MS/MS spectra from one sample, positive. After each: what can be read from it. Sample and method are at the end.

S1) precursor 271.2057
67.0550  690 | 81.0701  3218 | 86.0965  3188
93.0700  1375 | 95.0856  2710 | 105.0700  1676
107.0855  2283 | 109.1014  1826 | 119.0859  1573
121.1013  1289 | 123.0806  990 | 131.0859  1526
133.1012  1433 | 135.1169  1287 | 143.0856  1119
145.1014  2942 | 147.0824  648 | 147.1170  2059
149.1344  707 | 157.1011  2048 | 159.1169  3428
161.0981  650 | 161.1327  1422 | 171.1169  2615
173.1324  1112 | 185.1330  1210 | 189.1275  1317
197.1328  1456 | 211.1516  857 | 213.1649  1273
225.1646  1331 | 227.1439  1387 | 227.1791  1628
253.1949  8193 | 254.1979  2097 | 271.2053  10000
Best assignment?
Formula only (level 4): ion C19H27O+; adduct uncertain. Retention 2.9 min.
Fragment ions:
  67.0550: C5H7+
  81.0701: C6H9+
  93.0700: C7H9+
  95.0856: C7H11+
  105.0700: C8H9+
  107.0855: C8H11+
  109.1014: C8H13+
  119.0859: C9H11+
  121.1013: C9H13+
  123.0806: C8H11O+
  131.0859: C10H11+
  133.1012: C10H13+
  135.1169: C10H15+
  143.0856: C11H11+
  145.1014: C11H13+
  147.1170: C11H15+
  157.1011: C12H13+
  159.1169: C12H15+
  161.1327: C12H17+
  171.1169: C13H15+
  173.1324: C13H17+ (loss of C6H10O)
  185.1330: C14H17+ (loss of C5H10O)
  189.1275: C13H17O+ (loss of C6H10)
  197.1328: C15H17+ (loss of C4H10O)
  213.1649: C16H21+ (loss of C3H6O)
  225.1646: C17H21+ (loss of C2H6O)
  227.1439: C16H19O+ (loss of C3H8)
  227.1791: C17H23+ (loss of C2H4O)
  253.1949: C19H25+ (loss of H2O)
  271.2053: C19H27O+ precursor

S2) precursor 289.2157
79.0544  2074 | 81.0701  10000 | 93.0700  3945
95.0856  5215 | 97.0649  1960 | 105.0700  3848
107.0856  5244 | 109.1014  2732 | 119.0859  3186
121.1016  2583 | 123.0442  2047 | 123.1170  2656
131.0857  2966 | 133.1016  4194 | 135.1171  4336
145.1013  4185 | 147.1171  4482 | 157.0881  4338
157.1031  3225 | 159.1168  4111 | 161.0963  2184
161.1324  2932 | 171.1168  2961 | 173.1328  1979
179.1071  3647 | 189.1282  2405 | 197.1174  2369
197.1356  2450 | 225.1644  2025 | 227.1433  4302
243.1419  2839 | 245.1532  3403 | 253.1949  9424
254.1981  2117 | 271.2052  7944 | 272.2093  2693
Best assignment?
Formula C19H28O2, ion [M+H]+. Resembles Dehydroepiandrosterone (C12(C)CCC3C(CC=C4CC(O)CCC43C)C1CCC2=O) but not peak for peak; possibly an isomer. Alternative with the same formula: androstanedione (CC12CCC3C(CCC4CC(=O)CCC43C)C1CCC2=O). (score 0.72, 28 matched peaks). Retention 2.9 min.
Fragment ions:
  79.0544: C6H7+
  81.0701: C6H9+
  93.0700: C7H9+
  95.0856: C7H11+
  97.0649: C6H9O+
  105.0700: C8H9+
  107.0856: C8H11+
  109.1014: C8H13+
  119.0859: C9H11+
  121.1016: C9H13+
  131.0857: C10H11+
  133.1016: C10H13+
  135.1171: C10H15+
  145.1013: C11H13+
  147.1171: C11H15+
  159.1168: C12H15+
  161.1324: C12H17+
  171.1168: C13H15+
  173.1328: C13H17+
  225.1644: C17H21+ (loss of C2H8O2)
  253.1949: C19H25+ (loss of 2 H2O)
  271.2052: C19H27O+ (loss of H2O)

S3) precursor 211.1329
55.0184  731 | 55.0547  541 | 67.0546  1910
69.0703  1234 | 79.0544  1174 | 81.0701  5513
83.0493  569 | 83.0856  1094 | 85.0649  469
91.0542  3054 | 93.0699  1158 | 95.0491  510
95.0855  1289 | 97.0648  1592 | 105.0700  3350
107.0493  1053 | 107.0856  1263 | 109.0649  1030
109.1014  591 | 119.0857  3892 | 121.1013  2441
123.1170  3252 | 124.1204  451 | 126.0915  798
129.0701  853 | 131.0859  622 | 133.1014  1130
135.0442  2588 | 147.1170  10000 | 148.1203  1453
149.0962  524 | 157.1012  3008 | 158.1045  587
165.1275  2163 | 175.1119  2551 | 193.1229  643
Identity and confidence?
Composition C12H19O3+; not identified further. May be an in-source fragment. Retention 2.9 min.
Fragment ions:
  55.0184: C3H3O+
  55.0547: C4H7+
  67.0546: C5H7+
  69.0703: C5H9+
  79.0544: C6H7+
  81.0701: C6H9+
  83.0493: C5H7O+
  83.0856: C6H11+
  85.0649: C5H9O+
  91.0542: C7H7+
  93.0699: C7H9+
  95.0491: C6H7O+
  95.0855: C7H11+
  97.0648: C6H9O+
  105.0700: C8H9+
  107.0493: C7H7O+
  107.0856: C8H11+
  109.0649: C7H9O+
  109.1014: C8H13+
  119.0857: C9H11+ (loss of C3H8O3)
  121.1013: C9H13+ (loss of C3H6O3)
  123.1170: C9H15+ (loss of C3H4O3)
  129.0701: C10H9+ (loss of C2H10O3)
  131.0859: C10H11+ (loss of C2H8O3)
  133.1014: C10H13+ (loss of C2H6O3)
  147.1170: C11H15+ (loss of CH2O2 + H2O)
  149.0962: C10H13O+ (loss of C2H6O2)
  157.1012: C12H13+ (loss of 3 H2O)
  165.1275: C11H17O+ (loss of CH2O2)
  175.1119: C12H15O+ (loss of 2 H2O)
  193.1229: C12H17O2+ (loss of H2O)

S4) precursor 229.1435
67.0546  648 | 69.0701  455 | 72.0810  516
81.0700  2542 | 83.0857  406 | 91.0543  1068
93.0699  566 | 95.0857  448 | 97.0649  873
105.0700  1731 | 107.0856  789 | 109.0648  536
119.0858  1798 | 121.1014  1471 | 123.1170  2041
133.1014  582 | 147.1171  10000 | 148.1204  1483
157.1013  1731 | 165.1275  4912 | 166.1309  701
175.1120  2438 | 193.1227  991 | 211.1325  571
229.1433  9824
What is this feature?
Composition C12H21O4+; not identified further. Retention 2.9 min.
Fragment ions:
  67.0546: C5H7+
  69.0701: C5H9+
  81.0700: C6H9+
  83.0857: C6H11+
  91.0543: C7H7+
  93.0699: C7H9+
  95.0857: C7H11+
  97.0649: C6H9O+
  105.0700: C8H9+
  107.0856: C8H11+
  109.0648: C7H9O+
  119.0858: C9H11+
  121.1014: C9H13+
  123.1170: C9H15+
  133.1014: C10H13+ (loss of C2H8O4)
  147.1171: C11H15+ (loss of CH6O4)
  157.1013: C12H13+ (loss of H8O4)
  165.1275: C11H17O+ (loss of CH2O2 + H2O)
  175.1120: C12H15O+ (loss of 3 H2O)
  193.1227: C12H17O2+ (loss of 2 H2O)
  211.1325: C12H19O3+ (loss of H2O)
  229.1433: C12H21O4+ precursor

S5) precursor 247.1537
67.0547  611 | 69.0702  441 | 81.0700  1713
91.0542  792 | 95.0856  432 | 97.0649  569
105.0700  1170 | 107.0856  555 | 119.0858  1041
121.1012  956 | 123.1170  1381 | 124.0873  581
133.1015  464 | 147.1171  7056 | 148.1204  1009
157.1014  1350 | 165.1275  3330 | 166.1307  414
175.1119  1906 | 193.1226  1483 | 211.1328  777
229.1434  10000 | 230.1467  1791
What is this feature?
C12H23O5+; most likely C12H22O5 as [M+H]+. No structure assigned. Retention 2.9 min.
Fragment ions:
  67.0547: C5H7+
  69.0702: C5H9+
  81.0700: C6H9+
  91.0542: C7H7+
  95.0856: C7H11+
  97.0649: C6H9O+
  105.0700: C8H9+
  107.0856: C8H11+
  119.0858: C9H11+
  121.1012: C9H13+
  123.1170: C9H15+
  133.1015: C10H13+
  147.1171: C11H15+
  157.1014: C12H13+ (loss of H10O5)
  165.1275: C11H17O+ (loss of CH6O4)
  175.1119: C12H15O+ (loss of H8O4)
  193.1226: C12H17O2+ (loss of 3 H2O)
  211.1328: C12H19O3+ (loss of 2 H2O)
  229.1434: C12H21O4+ (loss of H2O)
Chance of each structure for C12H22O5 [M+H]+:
  0.30 3-hydroxydodecanedioic acid, O=C(O)CCCCCCCCC(O)CC(=O)O
  0.08 6-hydroxydodecanedioic acid, O=C(O)CCCCCC(O)CCCCC(=O)O
  0.05 5-hydroxydodecanedioic acid, O=C(O)CCCCCCC(O)CCCC(=O)O
  0.57 not listed

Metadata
Species: Mus musculus
Acquired on: Q Exactive
Study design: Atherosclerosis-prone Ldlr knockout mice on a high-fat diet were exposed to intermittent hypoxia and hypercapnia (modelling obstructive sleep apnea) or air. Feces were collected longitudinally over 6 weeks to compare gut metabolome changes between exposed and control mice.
Treatment: air (control)
Time: age 10.5 weeks
Method: RPLC positive mode Q Exactive
Genotype: Ldlr knockout
Medium: high-fat diet
Health: healthy
Material: feces
Dataset: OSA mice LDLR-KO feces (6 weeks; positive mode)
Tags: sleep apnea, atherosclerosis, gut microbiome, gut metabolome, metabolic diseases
